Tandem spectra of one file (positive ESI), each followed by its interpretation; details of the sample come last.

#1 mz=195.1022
195.102 (27) <C11H15O3+ precursor>, 179.107 (5), 177.091 (23) <C11H13O2+>, 172.990 (7), 161.096 (4), 154.095 (4), 153.091 (38) <C9H13O2+>, 151.076 (5) <C9H11O2+>, 150.100 (5), 149.962 (5), 149.096 (42) <C10H13O+>, 139.076 (10) <C8H11O2+>, 137.096 (18), 137.060 (43) <C8H9O2+>, 135.081 (30) <C9H11O+>, 133.101 (6) <C10H13+>, 131.086 (10) <C10H11+>, 125.097 (5), 123.081 (36), 121.101 (7), 119.086 (11) <C9H11+>, 111.081 (9) <C7H11O+>, 110.068 (7), 109.101 (10) <C8H13+>, 109.065 (100) <C7H9O+>, 108.089 (5), 107.086 (64) <C8H11+>, 105.070 (5) <C8H9+>, 97.065 (5) <C6H9O+>, 95.086 (9) <C7H11+>, 95.049 (10) <C6H7O+>, 93.070 (22) <C7H9+>, 91.054 (6) <C7H7+>, 89.060 (13), 85.029 (4), 69.034 (11) <C4H5O+>
ID: The ion is C11H15O3+. Confidence 1.00. RT 136 s.

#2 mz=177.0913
177.091 (67) <C11H13O2+ precursor>, 161.096 (8), 159.117 (4), 159.081 (5) <C11H11O+>, 153.956 (3), 150.100 (12), 149.096 (100) <C10H13O+>, 146.962 (5), 145.029 (4), 137.097 (13), 137.060 (3), 135.946 (6), 135.081 (8) <C9H11O+>, 133.101 (11) <C10H13+>, 133.065 (5) <C9H9O+>, 131.975 (6), 131.086 (26) <C10H11+>, 128.951 (12), 123.081 (4), 121.101 (24), 121.065 (5) <C8H9O+>, 119.086 (9) <C9H11+>, 109.065 (5) <C7H9O+>, 107.086 (19) <C8H11+>, 105.070 (15) <C8H9+>, 95.085 (5) <C7H11+>, 95.049 (3), 93.070 (12) <C7H9+>, 91.054 (15) <C7H7+>, 88.022 (7), 55.935 (3)
ID: The ion is C11H13O2+. Confidence 0.99. RT 136 s.

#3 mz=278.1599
183.102 (4) <C10H15O3+>, 181.123 (4), 169.086 (7) <C9H13O3+>, 165.091 (6) <C10H13O2+>, 155.107 (5) <C9H15O2+>, 143.071 (7) <C7H11O3+>, 137.096 (4), 125.060 (25) <C7H9O2+>, 123.081 (10), 116.079 (6), 115.076 (100) <C6H11O2+>, 111.044 (4), 109.101 (3), 109.065 (6) <C7H9O+>, 101.060 (13) <C5H9O2+>, 98.068 (6), 97.065 (91) <C6H9O+>, 95.086 (4) <C7H11+>, 79.054 (4), 73.065 (3), 69.070 (12) <C5H9+>, 59.050 (4), 57.034 (8) <C3H5O+>, 55.055 (5) <C4H7+>
ID: Likely formula C12H20O6 ([M+NH4]+, ion C12H24NO6+). Confidence 0.92. RT 139 s.

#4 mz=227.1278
211.097 (25) <C11H15O4+>, 209.118 (9) <C12H17O3+>, 193.086 (67) <C11H13O3+>, 191.107 (12) <C12H15O2+>, 183.092 (16), 175.076 (13) <C11H11O2+>, 169.086 (36) <C9H13O3+>, 167.107 (10) <C10H15O2+>, 167.071 (11) <C9H11O3+>, 165.091 (26) <C10H13O2+>, 163.112 (11) <C11H15O+>, 151.076 (58) <C9H11O2+>, 149.096 (27) <C10H13O+>, 147.081 (21) <C10H11O+>, 139.076 (11) <C8H11O2+>, 135.081 (12) <C9H11O+>, 131.071 (14) <C6H11O3+>, 125.060 (9) <C7H9O2+>, 123.081 (100), 121.101 (28), 121.065 (10) <C8H9O+>, 119.086 (10) <C9H11+>, 113.060 (12) <C6H9O2+>, 111.081 (12) <C7H11O+>, 111.044 (25) <C6H7O2+>, 109.065 (51) <C7H9O+>, 107.086 (17) <C8H11+>, 105.070 (9) <C8H9+>, 100.112 (18), 97.065 (24) <C6H9O+>, 95.086 (12) <C7H11+>, 93.070 (15) <C7H9+>, 85.065 (10) <C5H9O+>, 85.029 (18) <C4H5O2+>, 83.049 (15) <C5H7O+>, 81.070 (10) <C6H9+>
ID: The ion is C12H19O4+. Confidence 1.00. RT 136 s.

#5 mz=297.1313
297.131 (100) <C13H22NaO6+ precursor>, 237.110 (3) <C11H18NaO4+>, 224.098 (7), 223.094 (65) <C10H16NaO4+>, 211.094 (8) <C9H16NaO4+>, 209.115 (8) <C10H18NaO3+>, 209.079 (3) <C9H14NaO4+>, 177.091 (5) <C11H13O2+>, 175.112 (3) <C12H15O+>, 153.055 (6) <C8H9O3+>, 147.081 (3) <C10H11O+>, 139.076 (5) <C8H11O2+>, 125.060 (3) <C7H9O2+>, 125.021 (22) <C4H6NaO3+>, 123.081 (13), 123.042 (3) <C5H8NaO2+>, 121.102 (4), 115.076 (6) <C6H11O2+>, 113.060 (4) <C6H9O2+>, 111.081 (9) <C7H11O+>, 111.044 (4) <C6H7O2+>, 109.101 (4) <C8H13+>, 109.065 (8) <C7H9O+>, 101.060 (7) <C5H9O2+>, 99.044 (5) <C5H7O2+>, 97.065 (15) <C6H9O+>, 95.086 (5) <C7H11+>, 95.049 (5) <C6H7O+>, 93.070 (3) <C7H9+>, 84.081 (6), 83.086 (5) <C6H11+>, 83.049 (5) <C5H7O+>, 71.050 (7) <C4H7O+>, 69.070 (5) <C5H9+>, 57.034 (3) <C3H5O+>, 55.055 (4) <C4H7+>
ID: Likely formula C13H22O6 ([M+Na]+, ion C13H22NaO6+). Confidence 0.92. RT 137 s.

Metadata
Organism: Mus musculus
Acquired on: Q Exactive
Treatment: mono-colonized with Prevotella copri
Material: feces
Dataset: Mono-Colonized GF Reporter Mice
MassIVE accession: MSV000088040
